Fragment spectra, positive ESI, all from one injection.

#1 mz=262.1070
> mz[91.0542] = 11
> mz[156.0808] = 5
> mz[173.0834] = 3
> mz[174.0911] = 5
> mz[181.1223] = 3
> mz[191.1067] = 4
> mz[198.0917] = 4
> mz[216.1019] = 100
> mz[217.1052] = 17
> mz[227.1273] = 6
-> Likely formula C14H15NO4 ([M+H]+, ion C14H16NO4+). Confidence 0.97. tR 182 s.
Assigned peaks: 216.1019 C13H14NO2+ loss of CH2O2 | 198.0917 C13H12NO+ loss of CH2O2 + H2O | 191.1067 C12H15O2+ loss of C2HNO2 | 174.0911 C11H12NO+ loss of C3H4O3 | 156.0808 C11H10N+ loss of C3H6O4 | 91.0542 C7H7+ loss of C7H9NO4

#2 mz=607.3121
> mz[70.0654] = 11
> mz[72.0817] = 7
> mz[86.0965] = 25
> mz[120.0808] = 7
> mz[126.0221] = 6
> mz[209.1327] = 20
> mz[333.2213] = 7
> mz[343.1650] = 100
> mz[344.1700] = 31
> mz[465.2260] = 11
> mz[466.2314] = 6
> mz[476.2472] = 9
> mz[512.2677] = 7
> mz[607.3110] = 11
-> Likely formula C33H42N4O7 ([M+H]+, ion C33H43N4O7+). Likely class: Tetrapyrroles and derivatives. Confidence 0.96. tR 179 s.
Candidates for C33H42N4O7 [M+H]+, with the chance of each: C=CC1=C(C)C(Cc2[nH]c(Cc3[nH]c(C=C4NC(=O)C(C)C4C(C)O)c(C)c3CCC(=O)O)c(CCC(=O)O)c2C)NC1=O: 0.07 | C=CC1=C(C)C(CC2NC(=Cc3[nH]c(C=C4NC(=O)C(C)C4CCO)c(C)c3CCC(=O)O)C(CCC(=O)O)=C2C)NC1=O: 0.04 | something else: 0.89
Assigned peaks: 607.3110 precursor | 466.2314 C26H32N3O5+ loss of C7H11NO2 | 465.2260 C28H33O6+ loss of C5H10N4O | 343.1650 C19H23N2O4+ | 333.2213 C24H29O+ | 209.1327 C16H17+ | 120.0808 C8H10N+ | 86.0965 C5H12N+ | 72.0817 C4H10N+ | 70.0654 C4H8N+

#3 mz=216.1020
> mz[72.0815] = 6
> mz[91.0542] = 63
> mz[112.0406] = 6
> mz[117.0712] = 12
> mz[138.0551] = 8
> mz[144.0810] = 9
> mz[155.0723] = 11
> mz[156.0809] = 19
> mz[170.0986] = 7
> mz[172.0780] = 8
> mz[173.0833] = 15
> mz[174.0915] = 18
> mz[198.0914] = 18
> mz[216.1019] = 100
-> Composition C13H14NO2+; not identified further. Confidence 0.99. tR 182 s.
Assigned peaks: 216.1019 precursor | 198.0914 C13H12NO+ loss of H2O | 174.0915 C11H12NO+ loss of C2H2O | 156.0809 C11H10N+ loss of C2H4O2 | 144.0810 C10H10N+ loss of C3H4O2 | 138.0551 C7H8NO2+ loss of C6H6 | 117.0712 C9H9+ loss of C4H5NO2 | 112.0406 C5H6NO2+ loss of C8H8 | 91.0542 C7H7+ loss of C6H7NO2

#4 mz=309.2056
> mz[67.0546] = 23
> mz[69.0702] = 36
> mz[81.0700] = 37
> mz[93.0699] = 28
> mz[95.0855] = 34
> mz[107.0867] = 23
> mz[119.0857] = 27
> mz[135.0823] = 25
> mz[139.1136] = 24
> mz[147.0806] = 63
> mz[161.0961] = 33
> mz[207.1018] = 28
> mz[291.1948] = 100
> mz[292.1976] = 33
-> Composition C18H29O4+; not identified further. Confidence 1.00. tR 185 s.
Assigned peaks: 291.1948 C18H27O3+ loss of H2O | 207.1018 C12H15O3+ loss of C6H14O | 161.0961 C11H13O+ loss of C7H16O3 | 147.0806 C10H11O+ loss of C8H18O3 | 119.0857 C9H11+ loss of C9H18O4 | 107.0867 C8H11+ | 95.0855 C7H11+ | 93.0699 C7H9+ | 81.0700 C6H9+ | 69.0702 C5H9+ | 67.0546 C5H7+

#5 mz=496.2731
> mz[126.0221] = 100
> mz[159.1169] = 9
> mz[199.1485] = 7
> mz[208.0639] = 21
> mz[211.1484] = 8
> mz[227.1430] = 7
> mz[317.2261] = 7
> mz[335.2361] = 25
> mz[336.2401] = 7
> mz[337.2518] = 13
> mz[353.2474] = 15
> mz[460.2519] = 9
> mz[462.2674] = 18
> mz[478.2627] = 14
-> Composition C26H42NO6S+; not identified further. Likely class: Steroids and steroid derivatives. Confidence 1.00. tR 181 s.
Assigned peaks: 478.2627 C26H40NO5S+ loss of H2O | 460.2519 C26H38NO4S+ loss of 2 H2O | 353.2474 C24H33O2+ loss of C2H9NO4S | 337.2518 C24H33O+ loss of C2H9NO5S | 335.2361 C24H31O+ loss of C2H11NO5S | 317.2261 C24H29+ loss of C2H13NO6S | 227.1430 C16H19O+ | 211.1484 C16H19+ | 208.0639 C7H14NO4S+ | 199.1485 C15H19+ | 159.1169 C12H15+ | 126.0221 C2H8NO3S+

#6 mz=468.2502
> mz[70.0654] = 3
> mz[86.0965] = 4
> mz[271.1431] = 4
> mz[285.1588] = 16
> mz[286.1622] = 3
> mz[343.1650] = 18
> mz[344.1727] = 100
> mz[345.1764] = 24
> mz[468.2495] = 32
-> Unknown. tR 184 s.

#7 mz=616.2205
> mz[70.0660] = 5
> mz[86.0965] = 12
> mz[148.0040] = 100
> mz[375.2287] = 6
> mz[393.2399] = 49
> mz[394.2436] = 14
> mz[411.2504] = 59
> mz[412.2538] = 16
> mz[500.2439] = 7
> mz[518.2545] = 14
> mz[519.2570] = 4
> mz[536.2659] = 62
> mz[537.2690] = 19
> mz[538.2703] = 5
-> Likely formula C26H43NO10S2 ([M+Na]+, ion C26H43NNaO10S2+). Likely class: Steroids and steroid derivatives. Confidence 0.99. tR 184 s.
Candidates for C26H43NO10S2 [M+Na]+, with the chance of each: CC(CCC(=O)NCCS(=O)(=O)O)C1CCC2C3C(=O)CC4CC(OS(=O)(=O)O)CCC4(C)C3CC(O)C12C (in silico): 0.07 | CC(CCC(=O)NCCS(=O)(=O)O)C1CCC2C3C(OS(=O)(=O)O)CC4CC(=O)CCC4(C)C3CC(O)C12C (in silico): 0.04 | something else: 0.89
Assigned peaks: 536.2659 C26H43NNaO7S+ loss of SO3 | 518.2545 C26H41NNaO6S+ loss of H2O4S | 86.0965 C5H12N+ | 70.0660 C4H8N+

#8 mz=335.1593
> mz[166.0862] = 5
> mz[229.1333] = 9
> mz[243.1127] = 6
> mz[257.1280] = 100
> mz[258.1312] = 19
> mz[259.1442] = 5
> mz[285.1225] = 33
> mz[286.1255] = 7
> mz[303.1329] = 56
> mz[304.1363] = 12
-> Likely formula C17H22N2O5 ([M+H]+, ion C17H23N2O5+). Confidence 0.99. tR 184 s.
Assigned peaks: 303.1329 C16H19N2O4+ loss of CH4O | 285.1225 C16H17N2O3+ loss of CH6O2 | 259.1442 C15H19N2O2+ loss of C2H4O3 | 257.1280 C15H17N2O2+ loss of C2H6O3 | 243.1127 C14H15N2O2+ loss of C3H8O3 | 229.1333 C14H17N2O+ loss of C3H6O4 | 166.0862 C9H12NO2+ loss of C8H11NO3

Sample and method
Organism or sample type: Mus musculus
Acquired on: Q-Exactive
Preparation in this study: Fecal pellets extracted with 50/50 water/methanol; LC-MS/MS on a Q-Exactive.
Treatment: intermittent hypoxia (IHH)
Latitude and longitude as deposited: 32.84 N, 117.26 W
Time: collection 7
Setting: In chamber
Material: feces
Dose: 4 weeks
Medium: high-fat diet
Cage: 10
Extract: 50/50 water/methanol
Genotype: LDLR knockout
Project: Mouse Fecal Metabolites
Accession: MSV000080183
